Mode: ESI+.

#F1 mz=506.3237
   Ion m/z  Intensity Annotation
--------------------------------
    81.070         14    C6H9+
    83.086          6   C6H11+
    93.070          4    C7H9+
    95.086         16   C7H11+
    97.102          5   C7H13+
   107.086          5   C8H11+
   109.101          8   C8H13+
   121.101          6   C9H13+
   123.117          4
   365.305        100 C23H41O3+
Call: [M+H]+ of LPE 20:2, C25H48NO7P (rule-based lipid annotation). RT = 10.3 min

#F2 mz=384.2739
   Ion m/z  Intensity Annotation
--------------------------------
    85.102         35   C6H13+
   103.039         47  C4H7O3+
   105.070         17    C8H9+
   121.065         20   C8H9O+
   133.065         51   C9H9O+
   135.080         25  C9H11O+
   149.060         17  C9H9O2+
   149.096         90 C10H13O+
   177.091        100 C11H13O2+
   241.107         34 C12H17O5+
Call: C21H38NO5+; most likely C21H34O5 as [M+NH4]+. No structure assigned. RT = 10.6 min

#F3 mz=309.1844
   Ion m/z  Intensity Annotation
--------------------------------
    81.070          3
   105.034          9   C7H5O+
   109.101          3
   133.065          3
   175.075         47 C11H11O2+
   207.080          4 C15H11O+
   235.112        100 C17H15O+ loss of C4H10O
   253.122         66 C17H17O2+ loss of C4H8
   291.174         11 C21H23O+ loss of H2O
   309.184         37 C21H25O2+ (precursor)
Call: C21H25O2+; most likely C21H24O2 as [M+H]+. No structure assigned. RT = 10.6 min

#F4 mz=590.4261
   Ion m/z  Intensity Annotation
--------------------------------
    85.102         20   C6H13+
    89.060        100
   121.065         31   C8H9O+
   133.086         63
   135.081         18  C9H11O+
   149.096         16 C10H13O+
   165.091         17 C10H13O2+
   177.113         16
   291.231         33
   558.399         35 C30H56NO8+ loss of CH4O
Call: Composition C31H60NO9+; not identified further. Likely class: Phenol ethers. RT = 10.7 min

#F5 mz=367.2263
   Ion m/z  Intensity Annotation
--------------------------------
   121.101         12   C9H13+
   145.101         32  C11H13+
   157.101         29  C12H13+
   187.112         19 C13H15O+
   195.117         18  C15H15+
   209.132         12  C16H17+
   233.132         46  C18H17+
   251.143         29 C18H19O+
   289.195         13 C22H25+ loss of C2H6O3
   367.229        100 C24H31O3+ (precursor)
Call: Composition C24H31O3+; not identified further. RT = 10.8 min

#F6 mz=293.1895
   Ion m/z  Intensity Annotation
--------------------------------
    81.070          6    C6H9+
    95.086          9   C7H11+
   109.101          6   C8H13+
   171.080          7 C12H11O+
   223.112         55 C16H15O+ loss of C5H10
   249.164         16 C19H21+ loss of C2H4O
   257.226         14
   275.237          8
   278.166          8 C20H22O+•
   293.190        100 C21H25O+ (precursor)
Call: Tentative composition C21H25O+. RT = 10.8 min

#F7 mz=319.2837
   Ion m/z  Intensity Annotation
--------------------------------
    83.086          7   C6H11+
    85.102         87   C6H13+
    89.060        100
    97.102          6   C7H13+
    99.117          4   C7H15+
   107.071          6 C4H11O3+
   117.091         13 C6H13O2+
   133.086         19
   151.096         28 C6H15O4+
   179.127          4 C8H19O4+
Call: Composition C18H39O4+; not identified further. Likely class: Organooxygen compounds. RT = 10.9 min

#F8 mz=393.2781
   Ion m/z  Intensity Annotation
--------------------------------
    81.070         11    C6H9+
   109.102          9   C8H13+
   199.112         13 C14H15O+
   201.127         14 C14H17O+
   229.159         21 C16H21O+
   239.142         10
   257.153         37 C17H21O2+
   265.159         19 C19H21O+
   375.268        100 C27H35O+ loss of H2O
   393.279         33 C27H37O2+ (precursor)
Call: Tentative composition C27H37O2+. RT = 10.9 min

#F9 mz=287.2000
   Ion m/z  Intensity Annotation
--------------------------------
    81.070          9    C6H9+
    95.086         18   C7H11+
   107.086         12   C8H11+
   121.101         11   C9H13+
   123.081         18  C8H11O+
   135.080         12  C9H11O+
   135.117         14  C10H15+
   181.122         12 C11H17O2+
   191.143         42 C13H19O+ loss of C6H8O
   287.201        100 C19H27O2+ (precursor)
Call: Composition C19H27O2+; not identified further. RT = 10.9 min

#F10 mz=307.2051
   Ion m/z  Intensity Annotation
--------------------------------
   107.086         22   C8H11+
   121.101         22   C9H13+
   133.101         51  C10H13+
   135.080         49  C9H11O+
   149.096         53 C10H13O+
   159.117         39  C12H15+
   171.116         25  C13H15+
   173.133         30  C13H17+
   187.111         25 C13H15O+
   307.207        100 C22H27O+ (precursor)
Call: Tentative composition C22H27O+. RT = 10.9 min

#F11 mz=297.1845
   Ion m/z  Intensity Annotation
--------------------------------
    93.070          5    C7H9+
   105.070          8    C8H9+
   119.086          7   C9H11+
   121.065          6   C8H9O+
   121.101         21   C9H13+
   149.096        100 C10H13O+
   173.096          7 C12H13O+
   175.075          6 C11H11O2+
   215.143         53 C15H19O+ loss of C5H6O
   297.185         11 C20H25O2+ (precursor)
Call: Composition C20H25O2+; not identified further. RT = 10.9 min

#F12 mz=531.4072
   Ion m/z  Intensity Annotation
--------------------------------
    77.006          4  C2H5OS+
    85.102         11   C6H13+
    97.102          6   C7H13+
   105.001        100 C3H5O2S+
   111.117          5   C8H15+
   119.086          4   C9H11+
   166.078          3
   246.995          5
   345.213          5
   531.400         11
Call: C30H59O5S+; most likely C30H58O5S as [M+H]+. No structure assigned. Likely class: Carboxylic acids and derivatives. RT = 11.0 min.
Chance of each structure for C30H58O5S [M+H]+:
  Didodecyl 3,3'-sulphinylbispropionate, CCCCCCCCCCCCOC(=O)CC[S+]([O-])CCC(=O)OCCCCCCCCCCCC: 30%
  CCCCCCCCCCCCOC(=O)CCSCCC(=O)OCCCCCCC(O)CCCCC: 4%
  CCCCCCCCCCCCOC(=O)CCSCC(O)C(=O)OCCCCCCCCCCCC: 3%
  CCCCCCCCCCCCOC(=O)CCSCCC(=O)OCCCCCCCCCCCCO (in silico): 3%
  not listed: 60%

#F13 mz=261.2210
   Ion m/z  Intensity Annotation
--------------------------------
    95.086         25   C7H11+
   107.086         23   C8H11+
   121.101         23   C9H13+
   147.117         22  C11H15+
   159.117         19  C12H15+
   173.132         26 C13H17+ loss of C5H12O
   177.164         30 C13H21+ loss of C5H8O
   187.148         23 C14H19+ loss of C4H10O
   243.210         58 C18H27+ loss of H2O
   261.221        100 C18H29O+ (precursor)
Call: Composition C18H29O+; not identified further. RT = 11.1 min

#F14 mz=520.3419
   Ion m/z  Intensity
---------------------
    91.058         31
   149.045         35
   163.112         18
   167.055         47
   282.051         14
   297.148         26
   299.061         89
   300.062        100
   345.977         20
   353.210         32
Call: No annotation. RT = 11.1 min

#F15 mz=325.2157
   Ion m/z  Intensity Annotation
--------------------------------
    81.070         12    C6H9+
    93.070          4    C7H9+
   139.075          5 C8H11O2+
   145.101         11  C11H13+
   163.112          4 C11H15O+
   181.122          5 C11H17O2+
   189.091          6 C12H13O2+
   227.143          7 C16H19O+ loss of C6H10O
   245.153         19 C16H21O2+ loss of C6H8
   325.216        100 C22H29O2+ (precursor)
Call: Composition C22H29O2+; not identified further. RT = 11.2 min

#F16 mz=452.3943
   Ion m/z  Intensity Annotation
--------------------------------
    83.086         10   C6H11+
    85.102         16   C6H13+
    89.060        100
   111.081          8  C7H11O+
   111.117          7   C8H15+
   133.086         55
   177.112         15
   239.149         22 C10H23O6+
   285.279          8
   435.367         24 C24H51O6+ loss of NH3
Call: C24H54NO6+; most likely C24H50O6 as [M+NH4]+. No structure assigned. Likely class: Organooxygen compounds. RT = 11.3 min.
Chance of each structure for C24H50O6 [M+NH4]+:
  CCCCCCCCCCCCCCOCCOCCOCCOCCOCCO: 54%
  not listed: 46%

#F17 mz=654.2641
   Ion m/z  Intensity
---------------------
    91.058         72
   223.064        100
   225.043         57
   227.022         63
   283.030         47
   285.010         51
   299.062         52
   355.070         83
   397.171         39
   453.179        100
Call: No annotation. RT = 11.5 min

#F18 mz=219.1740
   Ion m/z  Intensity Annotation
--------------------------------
   110.072          3
   121.101          2 C9H13+ loss of C6H10O
   136.087          4
   137.082          2
   161.082          3
   177.114          2
   178.108          6
   202.108          3
   203.143         21 C14H19O+ loss of CH4
   219.174        100 C15H23O+ (precursor)
Call: Composition C15H23O+; not identified further. RT = 11.6 min

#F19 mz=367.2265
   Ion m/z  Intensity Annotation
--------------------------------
   145.101         31  C11H13+
   157.101         27  C12H13+
   187.112         15 C13H15O+
   195.117         19  C15H15+
   223.149         12  C17H19+
   233.132         42  C18H17+
   251.143         31 C18H19O+
   289.195         15 C22H25+ loss of C2H6O3
   324.208         11 C22H28O2+•
   367.228        100 C24H31O3+ (precursor)
Call: Composition C24H31O3+; not identified further. RT = 11.7 min

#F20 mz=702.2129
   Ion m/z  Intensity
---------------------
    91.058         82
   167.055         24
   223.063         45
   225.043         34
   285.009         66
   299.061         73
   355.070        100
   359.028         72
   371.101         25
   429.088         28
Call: No annotation. RT = 11.8 min

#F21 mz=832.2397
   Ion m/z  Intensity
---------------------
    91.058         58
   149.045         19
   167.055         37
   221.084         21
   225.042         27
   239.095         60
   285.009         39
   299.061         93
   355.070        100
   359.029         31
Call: Not annotated. RT = 11.9 min

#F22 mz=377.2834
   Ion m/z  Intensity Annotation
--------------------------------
    81.070         11    C6H9+
   107.086         11   C8H11+
   121.101         10   C9H13+
   163.148         18  C12H19+
   183.117         10  C14H15+
   227.143          9 C16H19O+
   263.179          9  C20H23+
   275.179          8  C21H23+
   319.242         13 C24H31+ loss of C3H6O
   377.284        100 C27H37O+ (precursor)
Call: Tentative composition C27H37O+. RT = 12.0 min

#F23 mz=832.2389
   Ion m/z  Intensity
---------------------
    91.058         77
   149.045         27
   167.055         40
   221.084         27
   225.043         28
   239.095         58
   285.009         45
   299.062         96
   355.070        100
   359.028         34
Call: Unassigned. RT = 12.0 min

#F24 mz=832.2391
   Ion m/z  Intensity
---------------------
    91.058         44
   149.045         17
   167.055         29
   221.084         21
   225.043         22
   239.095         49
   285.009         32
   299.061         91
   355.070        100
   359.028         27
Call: Unassigned. RT = 12.2 min

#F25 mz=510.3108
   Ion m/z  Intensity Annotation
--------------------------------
   117.057          3
   118.864          1
   132.081         44  C9H10N+
   136.039         30 C7H6NO2+
   248.164         33 C15H22NO2+
   248.189          2
   255.232          2
   301.758          1
   398.185          3
   510.311        100 C33H40N3O2+ (precursor)
Call: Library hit: Cyasorb; C33H39N3O2; [M+H]+; CCCCCCCCOc1ccc(-c2nc(-c3ccc(C)cc3C)nc(-c3ccc(C)cc3C)n2)c(O)c1. Class: Benzenoids / Phenol ethers. RT = 12.3 min

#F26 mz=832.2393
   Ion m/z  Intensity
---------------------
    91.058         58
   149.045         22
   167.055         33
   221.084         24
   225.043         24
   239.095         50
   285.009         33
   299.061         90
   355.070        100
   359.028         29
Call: Unassigned. RT = 12.4 min

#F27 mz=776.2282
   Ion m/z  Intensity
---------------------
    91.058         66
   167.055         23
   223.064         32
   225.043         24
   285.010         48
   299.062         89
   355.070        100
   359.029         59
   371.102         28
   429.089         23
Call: Not annotated. RT = 12.4 min

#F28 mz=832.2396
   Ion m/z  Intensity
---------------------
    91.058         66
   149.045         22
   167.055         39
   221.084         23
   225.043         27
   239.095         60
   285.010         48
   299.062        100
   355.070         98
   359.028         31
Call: No annotation. RT = 12.5 min

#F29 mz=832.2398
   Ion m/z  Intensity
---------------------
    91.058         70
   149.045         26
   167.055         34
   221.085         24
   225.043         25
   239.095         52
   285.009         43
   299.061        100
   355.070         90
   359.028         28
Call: Unknown. RT = 12.9 min

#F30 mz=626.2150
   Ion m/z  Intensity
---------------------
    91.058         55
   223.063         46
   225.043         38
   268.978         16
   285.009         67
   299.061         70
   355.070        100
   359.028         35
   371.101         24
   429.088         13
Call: Not annotated. RT = 12.9 min

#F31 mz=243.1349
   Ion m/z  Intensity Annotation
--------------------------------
    95.061          4  C5H7N2+
   120.056          6  C6H6N3+
   161.082         96 C8H9N4+ loss of C4H6N2
   163.098          5 C8H11N4+ loss of C4H4N2
   179.093         45
   202.109        100 C10H12N5+ loss of C2H3N
   203.116          4
   216.124          4
   220.119         84
   243.136         26 C12H15N6+ (precursor)
Call: Composition C12H15N6+; not identified further. This ion alone may not settle the call. RT = 12.9 min

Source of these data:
Source given for the study: environmental samples
Acquired on: Q Exactive
Study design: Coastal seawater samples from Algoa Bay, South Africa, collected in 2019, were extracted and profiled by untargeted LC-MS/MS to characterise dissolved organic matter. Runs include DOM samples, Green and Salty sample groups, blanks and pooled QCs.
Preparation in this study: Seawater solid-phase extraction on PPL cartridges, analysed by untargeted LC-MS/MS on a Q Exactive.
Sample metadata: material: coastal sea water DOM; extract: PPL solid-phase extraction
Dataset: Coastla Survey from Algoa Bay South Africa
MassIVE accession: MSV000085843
